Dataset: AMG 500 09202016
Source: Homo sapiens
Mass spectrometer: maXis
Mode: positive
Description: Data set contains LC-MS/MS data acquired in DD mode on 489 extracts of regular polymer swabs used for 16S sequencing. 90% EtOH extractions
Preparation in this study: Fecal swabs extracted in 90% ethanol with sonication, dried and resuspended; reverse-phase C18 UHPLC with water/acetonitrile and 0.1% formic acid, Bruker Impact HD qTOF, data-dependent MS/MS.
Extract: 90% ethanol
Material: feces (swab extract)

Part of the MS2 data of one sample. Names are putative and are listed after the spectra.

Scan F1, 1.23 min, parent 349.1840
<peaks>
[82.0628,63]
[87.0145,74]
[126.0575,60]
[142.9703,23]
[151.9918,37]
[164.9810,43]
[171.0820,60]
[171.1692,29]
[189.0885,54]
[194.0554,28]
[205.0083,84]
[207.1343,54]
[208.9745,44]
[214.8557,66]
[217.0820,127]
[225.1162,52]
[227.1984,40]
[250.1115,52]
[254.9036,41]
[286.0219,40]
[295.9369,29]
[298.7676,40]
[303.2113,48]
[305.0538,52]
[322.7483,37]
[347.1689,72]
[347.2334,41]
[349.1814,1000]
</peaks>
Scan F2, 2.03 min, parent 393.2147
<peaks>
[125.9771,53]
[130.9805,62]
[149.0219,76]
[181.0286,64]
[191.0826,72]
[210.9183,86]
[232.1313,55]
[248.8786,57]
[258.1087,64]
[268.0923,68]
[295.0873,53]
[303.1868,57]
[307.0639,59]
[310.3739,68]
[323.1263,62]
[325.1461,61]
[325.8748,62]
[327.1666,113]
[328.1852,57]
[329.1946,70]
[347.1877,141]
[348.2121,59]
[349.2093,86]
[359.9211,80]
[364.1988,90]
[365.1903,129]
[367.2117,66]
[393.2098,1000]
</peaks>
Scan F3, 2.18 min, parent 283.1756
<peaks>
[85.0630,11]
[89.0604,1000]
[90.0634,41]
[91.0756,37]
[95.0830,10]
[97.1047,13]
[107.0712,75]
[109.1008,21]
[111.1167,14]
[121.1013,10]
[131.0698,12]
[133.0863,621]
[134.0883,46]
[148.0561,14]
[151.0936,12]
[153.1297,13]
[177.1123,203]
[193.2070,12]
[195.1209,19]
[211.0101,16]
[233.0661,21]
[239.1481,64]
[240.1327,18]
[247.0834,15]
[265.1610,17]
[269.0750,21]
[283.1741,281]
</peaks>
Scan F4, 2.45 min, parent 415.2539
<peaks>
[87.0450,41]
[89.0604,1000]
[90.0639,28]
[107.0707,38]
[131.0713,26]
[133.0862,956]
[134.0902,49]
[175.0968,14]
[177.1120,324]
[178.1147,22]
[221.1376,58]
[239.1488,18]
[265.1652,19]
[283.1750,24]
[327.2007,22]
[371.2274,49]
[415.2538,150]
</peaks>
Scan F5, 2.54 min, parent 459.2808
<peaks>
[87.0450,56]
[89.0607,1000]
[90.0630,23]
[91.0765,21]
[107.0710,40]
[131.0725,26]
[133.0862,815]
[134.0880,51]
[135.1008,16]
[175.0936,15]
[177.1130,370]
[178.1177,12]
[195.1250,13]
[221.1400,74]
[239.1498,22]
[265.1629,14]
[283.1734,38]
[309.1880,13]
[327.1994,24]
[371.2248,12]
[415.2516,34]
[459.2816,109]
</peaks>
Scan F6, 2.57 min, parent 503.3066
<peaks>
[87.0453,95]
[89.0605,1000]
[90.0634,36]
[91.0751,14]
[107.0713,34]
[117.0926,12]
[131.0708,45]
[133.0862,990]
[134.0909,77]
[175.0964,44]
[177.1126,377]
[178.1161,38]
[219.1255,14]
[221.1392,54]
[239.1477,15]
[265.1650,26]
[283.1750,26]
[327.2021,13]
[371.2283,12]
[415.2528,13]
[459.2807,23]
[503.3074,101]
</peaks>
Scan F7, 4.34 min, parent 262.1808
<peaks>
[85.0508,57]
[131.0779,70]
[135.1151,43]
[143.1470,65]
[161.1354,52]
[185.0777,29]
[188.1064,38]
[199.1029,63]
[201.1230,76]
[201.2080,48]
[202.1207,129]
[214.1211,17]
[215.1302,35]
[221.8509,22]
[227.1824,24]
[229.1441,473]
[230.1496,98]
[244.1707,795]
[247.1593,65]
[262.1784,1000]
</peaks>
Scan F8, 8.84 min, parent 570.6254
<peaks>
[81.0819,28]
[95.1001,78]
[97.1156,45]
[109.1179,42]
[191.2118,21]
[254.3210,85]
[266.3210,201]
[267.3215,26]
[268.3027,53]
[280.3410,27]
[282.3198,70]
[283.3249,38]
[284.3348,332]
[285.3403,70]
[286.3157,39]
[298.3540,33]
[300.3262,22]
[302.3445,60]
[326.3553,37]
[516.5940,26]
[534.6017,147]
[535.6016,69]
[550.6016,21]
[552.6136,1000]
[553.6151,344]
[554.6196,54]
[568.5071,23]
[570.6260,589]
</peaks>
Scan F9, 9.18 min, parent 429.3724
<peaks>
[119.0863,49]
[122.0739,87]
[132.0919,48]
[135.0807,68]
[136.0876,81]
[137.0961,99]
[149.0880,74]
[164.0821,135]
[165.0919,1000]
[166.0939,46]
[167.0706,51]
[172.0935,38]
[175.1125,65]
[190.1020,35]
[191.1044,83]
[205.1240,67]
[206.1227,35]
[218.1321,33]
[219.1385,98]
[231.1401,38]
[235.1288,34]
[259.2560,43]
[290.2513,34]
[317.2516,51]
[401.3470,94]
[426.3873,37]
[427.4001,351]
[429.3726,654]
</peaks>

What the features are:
F1 (349.1840): Not annotated.
F2 (393.2147): No confident match or formula.
F3 (283.1756): Level 2: Hexaethylene glycol | C12H26O7 | [M+H]+ | OCCOCCOCCOCCOCCOCCO. Compound class: Organooxygen compounds.
Assigned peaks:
- 283.1741 C12H27O7+ (precursor)
- 177.1123 C8H17O4+ (piece *CCOCCOCCOCCO)
- 133.0863 C6H13O3+ (piece *CCOCCOCCO)
- 89.0604 C4H9O2+ (piece *CCOCCO)
F4 (415.2539): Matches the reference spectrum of Nonaethylene glycol. Formula C18H38O10, ion [M+H]+, structure OCCOCCOCCOCCOCCOCCOCCOCCOCCO. Compound class: Organic oxygen compounds > Organooxygen compounds.
Assigned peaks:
- 415.2538 C18H39O10+ (precursor)
- 371.2274 C16H35O9+ (C2H4O lost)
- 283.1750 C12H27O7+ (piece *OCCOCCOCCOCCOCCOCCO)
- 265.1652 C12H25O6+ (piece *CCOCCOCCOCCOCCOCCO)
- 239.1488 C10H23O6+ (piece *OCCOCCOCCOCCOCCO)
- 177.1120 C8H17O4+ (piece *CCOCCOCCOCCO)
- 175.0968 C8H15O4+
- 133.0862 C6H13O3+ (piece *CCOCCOCCO)
- 131.0713 C6H11O3+
- 107.0707 C4H11O3+ (piece *OCCOCCO)
- 89.0604 C4H9O2+ (piece *CCOCCO)
- 87.0450 C4H7O2+
F5 (459.2808): Neutral formula C20H42O11 ([M+H]+); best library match decaethylene glycol, SMILES C(COCCO)OCCOCCOCCOCCOCCOCCOCCOCCO. Belongs to Organooxygen compounds.
Assigned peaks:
- 459.2816 C20H43O11+ (precursor)
- 239.1498 C10H23O6+ (piece *OCCOCCOCCOCCOCCO)
- 221.1400 C10H21O5+ (piece *CCOCCOCCOCCOCCO)
- 177.1130 C8H17O4+ (piece *CCOCCOCCOCCO)
- 133.0862 C6H13O3+ (piece *CCOCCOCCO)
- 107.0710 C4H11O3+ (piece *OCCOCCO)
- 91.0765 C4H11O2+ (piece *CCOCCO)
- 89.0607 C4H9O2+ (piece *CCOCCO)
- 87.0450 C4H7O2+
F6 (503.3066): C22H46O12, seen as [M+H]+. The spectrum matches undecaethylene glycol, OCCOCCOCCOCCOCCOCCOCCOCCOCCOCCOCCO (MSI level 2). (Organic oxygen compounds > Organooxygen compounds).
Assigned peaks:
- 503.3074 C22H47O12+ (precursor)
- 459.2807 C20H43O11+ (C2H4O lost)
- 327.2021 C14H31O8+ (piece *OCCOCCOCCOCCOCCOCCOCCO)
- 283.1750 C12H27O7+ (piece *OCCOCCOCCOCCOCCOCCO)
- 265.1650 C12H25O6+ (piece *CCOCCOCCOCCOCCOCCO)
- 221.1392 C10H21O5+ (piece *CCOCCOCCOCCOCCO)
- 177.1126 C8H17O4+ (piece *CCOCCOCCOCCO)
- 175.0964 C8H15O4+
- 133.0862 C6H13O3+ (piece *CCOCCOCCO)
- 131.0708 C6H11O3+
- 107.0713 C4H11O3+ (piece *OCCOCCO)
- 89.0605 C4H9O2+ (piece *CCOCCO)
- 87.0453 C4H7O2+
F7 (262.1808): No annotation.
F8 (570.6254): Not annotated.
F9 (429.3724): Composition C29H49O2+; not identified further.
Assigned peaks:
- 429.3726 C29H49O2+ (precursor)
- 219.1385 C14H19O2+
- 205.1240 C13H17O2+
- 175.1125 C12H15O+
- 165.0919 C10H13O2+
- 137.0961 C9H13O+
- 135.0807 C9H11O+
- 119.0863 C9H11+
